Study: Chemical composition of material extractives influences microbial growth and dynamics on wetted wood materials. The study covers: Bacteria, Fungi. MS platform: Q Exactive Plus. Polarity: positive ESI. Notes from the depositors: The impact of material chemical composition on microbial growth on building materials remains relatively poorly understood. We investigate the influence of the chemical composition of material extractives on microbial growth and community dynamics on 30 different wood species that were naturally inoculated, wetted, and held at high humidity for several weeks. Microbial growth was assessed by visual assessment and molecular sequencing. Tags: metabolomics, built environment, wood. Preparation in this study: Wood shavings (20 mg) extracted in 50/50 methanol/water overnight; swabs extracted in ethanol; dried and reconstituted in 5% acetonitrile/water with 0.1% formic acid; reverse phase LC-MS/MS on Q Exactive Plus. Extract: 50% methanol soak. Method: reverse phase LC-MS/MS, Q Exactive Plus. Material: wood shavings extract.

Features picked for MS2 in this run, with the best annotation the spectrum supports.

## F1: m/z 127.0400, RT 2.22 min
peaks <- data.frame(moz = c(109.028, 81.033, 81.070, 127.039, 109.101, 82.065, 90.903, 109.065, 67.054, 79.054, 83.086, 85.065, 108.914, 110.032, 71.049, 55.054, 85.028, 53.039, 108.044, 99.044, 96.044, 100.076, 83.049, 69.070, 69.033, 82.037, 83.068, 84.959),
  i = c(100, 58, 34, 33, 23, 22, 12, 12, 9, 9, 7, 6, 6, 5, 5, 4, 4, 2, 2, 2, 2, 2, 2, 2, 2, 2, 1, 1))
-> Ion formula C6H7O3+; adduct and structure open. (p = 0.92)

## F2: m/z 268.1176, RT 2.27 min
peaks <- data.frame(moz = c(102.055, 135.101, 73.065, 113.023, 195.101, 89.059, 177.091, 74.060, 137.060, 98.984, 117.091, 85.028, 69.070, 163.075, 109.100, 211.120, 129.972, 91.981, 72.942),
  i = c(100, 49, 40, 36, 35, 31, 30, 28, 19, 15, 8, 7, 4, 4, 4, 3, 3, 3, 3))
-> Ion formula C13H18NO5+; adduct and structure open. (p = 0.95).
Candidates for C13H17NO5 [M+H]+, with the chance of each: CC(O)C(NC(=O)CCc1ccc(O)cc1)C(=O)O (in silico) 0.07; 3-hydroxy-2-[[2-(4-methoxyphenyl)acetyl]amino]butanoic acid, COc1ccc(CC(=O)NC(C(=O)O)C(C)O)cc1 0.05; something else 0.88

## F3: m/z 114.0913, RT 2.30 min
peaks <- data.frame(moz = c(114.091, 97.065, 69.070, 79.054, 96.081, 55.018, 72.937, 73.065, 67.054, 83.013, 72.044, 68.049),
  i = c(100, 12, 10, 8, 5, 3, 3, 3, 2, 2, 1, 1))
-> Ion formula C6H12NO+; adduct and structure open. (p = 1.00)

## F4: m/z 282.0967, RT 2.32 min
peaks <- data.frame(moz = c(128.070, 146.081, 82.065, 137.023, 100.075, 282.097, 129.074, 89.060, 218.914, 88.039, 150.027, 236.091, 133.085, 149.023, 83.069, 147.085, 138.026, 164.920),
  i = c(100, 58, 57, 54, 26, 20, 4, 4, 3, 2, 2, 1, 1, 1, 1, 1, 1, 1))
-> Best ion formula, uncertain: C13H16NO6+. (p = 0.80)

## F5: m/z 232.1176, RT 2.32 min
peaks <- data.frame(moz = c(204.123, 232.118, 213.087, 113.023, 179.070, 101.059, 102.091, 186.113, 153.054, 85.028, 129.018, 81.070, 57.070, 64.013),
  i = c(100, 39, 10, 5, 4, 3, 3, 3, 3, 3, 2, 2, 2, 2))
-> Ion formula C10H18NO5+; adduct and structure open. (p = 0.99)

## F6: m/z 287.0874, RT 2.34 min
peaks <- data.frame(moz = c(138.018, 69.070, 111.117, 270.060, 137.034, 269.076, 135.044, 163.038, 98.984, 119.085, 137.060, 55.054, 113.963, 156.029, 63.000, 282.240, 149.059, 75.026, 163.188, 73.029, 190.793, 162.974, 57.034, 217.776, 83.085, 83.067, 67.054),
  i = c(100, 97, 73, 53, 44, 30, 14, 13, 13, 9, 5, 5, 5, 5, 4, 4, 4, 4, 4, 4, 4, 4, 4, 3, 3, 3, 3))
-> Ion formula C11H15N2O7+; adduct and structure open. (p = 0.91)

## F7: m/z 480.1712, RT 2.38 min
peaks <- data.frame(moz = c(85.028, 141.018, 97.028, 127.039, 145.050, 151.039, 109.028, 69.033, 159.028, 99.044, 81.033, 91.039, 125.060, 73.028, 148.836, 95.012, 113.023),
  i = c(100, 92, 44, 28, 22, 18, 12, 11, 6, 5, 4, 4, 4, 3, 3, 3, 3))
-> C19H30NO13+; most likely C19H26O13 as [M+NH4]+. No structure assigned. Class: Organooxygen compounds. (p = 0.98)

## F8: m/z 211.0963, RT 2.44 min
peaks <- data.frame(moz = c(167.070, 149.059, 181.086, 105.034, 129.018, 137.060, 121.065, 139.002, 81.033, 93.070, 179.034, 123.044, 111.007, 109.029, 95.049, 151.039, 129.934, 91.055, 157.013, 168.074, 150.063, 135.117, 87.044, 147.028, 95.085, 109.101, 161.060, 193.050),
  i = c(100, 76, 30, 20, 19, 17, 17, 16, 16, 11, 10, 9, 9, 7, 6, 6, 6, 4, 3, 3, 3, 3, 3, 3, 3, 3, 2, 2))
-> Ion formula C11H15O4+; adduct and structure open. (p = 1.00)

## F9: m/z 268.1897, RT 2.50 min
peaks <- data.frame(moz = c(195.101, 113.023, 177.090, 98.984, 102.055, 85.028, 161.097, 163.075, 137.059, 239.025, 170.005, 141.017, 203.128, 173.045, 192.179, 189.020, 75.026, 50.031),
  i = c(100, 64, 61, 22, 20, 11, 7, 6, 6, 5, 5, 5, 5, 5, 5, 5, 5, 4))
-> Ion formula C15H26NO3+; adduct and structure open. (p = 0.99)

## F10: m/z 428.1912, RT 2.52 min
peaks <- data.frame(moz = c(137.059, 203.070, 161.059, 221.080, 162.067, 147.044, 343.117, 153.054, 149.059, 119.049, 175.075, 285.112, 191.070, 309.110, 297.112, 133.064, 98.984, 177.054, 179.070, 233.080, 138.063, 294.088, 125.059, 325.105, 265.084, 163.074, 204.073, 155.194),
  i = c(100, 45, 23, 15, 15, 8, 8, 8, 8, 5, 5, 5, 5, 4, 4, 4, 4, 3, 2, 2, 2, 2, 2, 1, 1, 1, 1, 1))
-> C20H30NO9+; most likely C20H26O9 as [M+NH4]+. No structure assigned. (p = 0.99).
Candidates for C20H26O9 [M+NH4]+, with the chance of each: COc1cc(C(O)C(CO)Oc2ccc(C(O)C(O)CO)cc2OC)ccc1O 0.49; something else 0.51

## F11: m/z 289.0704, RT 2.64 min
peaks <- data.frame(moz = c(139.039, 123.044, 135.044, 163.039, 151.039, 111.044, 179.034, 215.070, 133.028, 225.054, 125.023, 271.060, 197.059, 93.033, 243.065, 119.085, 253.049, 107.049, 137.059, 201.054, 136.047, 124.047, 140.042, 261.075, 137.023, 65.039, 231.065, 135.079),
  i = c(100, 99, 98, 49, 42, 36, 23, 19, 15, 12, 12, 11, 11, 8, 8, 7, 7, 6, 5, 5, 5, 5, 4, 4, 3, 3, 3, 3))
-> C15H13O6+; most likely C15H12O6 as [M+H]+. No structure assigned. (p = 0.98).
Candidates for C15H12O6 [M+H]+, with the chance of each: O=C1c2cc(O)c(O)cc2OCC1c1ccc(O)c(O)c1 (in silico) 0.06; O=C1c2ccc(O)cc2OCC1c1cc(O)c(O)c(O)c1 0.05; O=C1c2cc(O)cc(O)c2OCC1c1ccc(O)c(O)c1 0.03; something else 0.86

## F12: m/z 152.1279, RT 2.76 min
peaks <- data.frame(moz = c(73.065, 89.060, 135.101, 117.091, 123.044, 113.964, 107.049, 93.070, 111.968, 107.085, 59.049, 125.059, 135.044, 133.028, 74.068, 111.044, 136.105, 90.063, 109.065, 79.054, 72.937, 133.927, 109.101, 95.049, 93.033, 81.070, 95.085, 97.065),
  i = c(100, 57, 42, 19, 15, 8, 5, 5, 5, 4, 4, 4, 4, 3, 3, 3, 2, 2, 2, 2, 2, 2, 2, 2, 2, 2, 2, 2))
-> C6H18NO3+; most likely C6H14O3 as [M+NH4]+. No structure assigned. (p = 0.99).
Candidates for C6H14O3 [M+NH4]+, with the chance of each: 2-(2-Ethoxyethoxy)ethanol, CCOCCOCCO 0.62; something else 0.38

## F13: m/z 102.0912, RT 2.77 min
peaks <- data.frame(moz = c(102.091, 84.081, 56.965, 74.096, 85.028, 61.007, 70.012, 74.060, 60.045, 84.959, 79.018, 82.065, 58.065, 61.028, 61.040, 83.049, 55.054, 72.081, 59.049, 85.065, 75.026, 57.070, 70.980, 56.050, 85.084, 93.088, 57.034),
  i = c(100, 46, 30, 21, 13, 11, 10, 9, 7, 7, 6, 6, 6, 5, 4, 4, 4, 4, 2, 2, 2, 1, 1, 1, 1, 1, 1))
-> Ion formula C5H12NO+; adduct and structure open. (p = 0.97)

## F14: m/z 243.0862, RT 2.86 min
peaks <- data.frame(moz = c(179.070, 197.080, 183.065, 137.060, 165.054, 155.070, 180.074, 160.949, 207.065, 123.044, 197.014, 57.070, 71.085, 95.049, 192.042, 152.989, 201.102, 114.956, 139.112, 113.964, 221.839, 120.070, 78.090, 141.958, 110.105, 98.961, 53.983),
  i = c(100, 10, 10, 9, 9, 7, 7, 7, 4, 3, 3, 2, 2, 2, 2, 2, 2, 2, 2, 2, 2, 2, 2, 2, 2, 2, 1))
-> C11H15O6+; most likely C11H14O6 as [M+H]+. No structure assigned. (p = 0.98)

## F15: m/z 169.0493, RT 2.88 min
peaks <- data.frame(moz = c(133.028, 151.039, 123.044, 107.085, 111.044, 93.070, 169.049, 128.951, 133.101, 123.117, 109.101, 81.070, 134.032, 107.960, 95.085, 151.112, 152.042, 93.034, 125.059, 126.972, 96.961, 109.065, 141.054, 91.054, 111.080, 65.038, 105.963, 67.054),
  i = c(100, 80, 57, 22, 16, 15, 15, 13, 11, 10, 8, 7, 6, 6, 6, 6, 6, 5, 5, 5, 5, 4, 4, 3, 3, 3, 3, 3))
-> C8H9O4+; most likely C8H8O4 as [M+H]+. No structure assigned. (p = 0.95)

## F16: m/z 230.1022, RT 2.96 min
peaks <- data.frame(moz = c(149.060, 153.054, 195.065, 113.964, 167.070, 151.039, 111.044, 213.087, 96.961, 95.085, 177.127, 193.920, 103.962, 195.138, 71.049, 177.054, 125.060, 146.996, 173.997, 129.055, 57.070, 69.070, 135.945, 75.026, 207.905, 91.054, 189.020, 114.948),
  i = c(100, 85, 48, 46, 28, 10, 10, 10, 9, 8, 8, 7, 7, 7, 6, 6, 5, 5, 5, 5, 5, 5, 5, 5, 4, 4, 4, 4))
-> C10H16NO5+; most likely C10H12O5 as [M+NH4]+. No structure assigned. (p = 0.95)

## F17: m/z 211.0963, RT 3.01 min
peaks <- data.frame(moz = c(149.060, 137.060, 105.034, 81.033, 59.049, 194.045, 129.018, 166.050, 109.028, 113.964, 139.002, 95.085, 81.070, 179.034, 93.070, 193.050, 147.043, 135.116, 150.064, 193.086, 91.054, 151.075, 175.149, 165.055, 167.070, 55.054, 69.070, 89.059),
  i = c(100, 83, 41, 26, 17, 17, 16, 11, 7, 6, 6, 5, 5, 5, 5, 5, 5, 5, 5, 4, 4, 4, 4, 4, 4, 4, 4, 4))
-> Ion formula C11H15O4+; adduct and structure open. (p = 1.00)

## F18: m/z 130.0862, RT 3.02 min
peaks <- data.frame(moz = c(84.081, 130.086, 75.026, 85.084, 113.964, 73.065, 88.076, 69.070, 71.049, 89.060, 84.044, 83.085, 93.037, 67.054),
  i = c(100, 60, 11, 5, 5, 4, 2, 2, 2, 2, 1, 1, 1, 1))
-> C6H12NO2+; most likely C6H11NO2 as [M+H]+. No structure assigned. (p = 0.98)

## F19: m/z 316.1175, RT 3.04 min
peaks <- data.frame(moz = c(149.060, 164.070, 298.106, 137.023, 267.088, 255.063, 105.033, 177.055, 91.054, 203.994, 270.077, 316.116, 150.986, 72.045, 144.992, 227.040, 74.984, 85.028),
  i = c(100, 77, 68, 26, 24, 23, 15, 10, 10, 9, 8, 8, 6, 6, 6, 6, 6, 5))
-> C17H18NO5+; most likely C17H17NO5 as [M+H]+. No structure assigned. (p = 0.75)

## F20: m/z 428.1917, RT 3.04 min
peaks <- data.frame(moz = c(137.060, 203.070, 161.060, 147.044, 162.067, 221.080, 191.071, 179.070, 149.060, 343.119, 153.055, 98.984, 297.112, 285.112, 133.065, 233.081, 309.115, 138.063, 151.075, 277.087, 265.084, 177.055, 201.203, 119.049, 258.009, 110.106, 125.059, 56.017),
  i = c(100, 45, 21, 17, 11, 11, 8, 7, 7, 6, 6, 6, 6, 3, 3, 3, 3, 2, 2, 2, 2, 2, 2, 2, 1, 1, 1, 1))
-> C20H30NO9+; most likely C20H26O9 as [M+NH4]+. No structure assigned. (p = 0.99).
Candidates for C20H26O9 [M+NH4]+, with the chance of each: COc1cc(C(O)C(CO)Oc2ccc(C(O)C(O)CO)cc2OC)ccc1O 0.49; something else 0.51

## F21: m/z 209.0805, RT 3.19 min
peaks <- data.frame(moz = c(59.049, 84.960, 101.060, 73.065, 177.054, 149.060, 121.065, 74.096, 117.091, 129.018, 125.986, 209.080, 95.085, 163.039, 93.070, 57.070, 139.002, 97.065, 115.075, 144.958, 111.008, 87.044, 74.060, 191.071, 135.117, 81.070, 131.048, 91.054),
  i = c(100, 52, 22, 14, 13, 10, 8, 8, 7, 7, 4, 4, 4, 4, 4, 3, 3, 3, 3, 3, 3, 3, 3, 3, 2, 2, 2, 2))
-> Ion formula C11H13O4+; adduct and structure open. (p = 0.99)

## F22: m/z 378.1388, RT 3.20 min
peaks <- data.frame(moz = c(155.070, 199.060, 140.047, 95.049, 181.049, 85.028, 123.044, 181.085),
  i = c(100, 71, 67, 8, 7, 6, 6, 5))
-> Glucosyringic acid, COc1cc(C(=O)O)cc(OC)c1OC1OC(CO)C(O)C(O)C1O or a close isomer (C15H20O10, [M+NH4]+). (p = 0.93).
Candidates for C15H20O10 [M+NH4]+, with the chance of each: Glucosyringic acid, COc1cc(C(=O)O)cc(OC)c1OC1OC(CO)C(O)C(O)C1O 0.40; Benzoic acid + 1O, 2MeO, O-Hex, COc1cc(C(=O)OC2OC(CO)C(O)C(O)C2O)cc(OC)c1O 0.12; something else 0.48
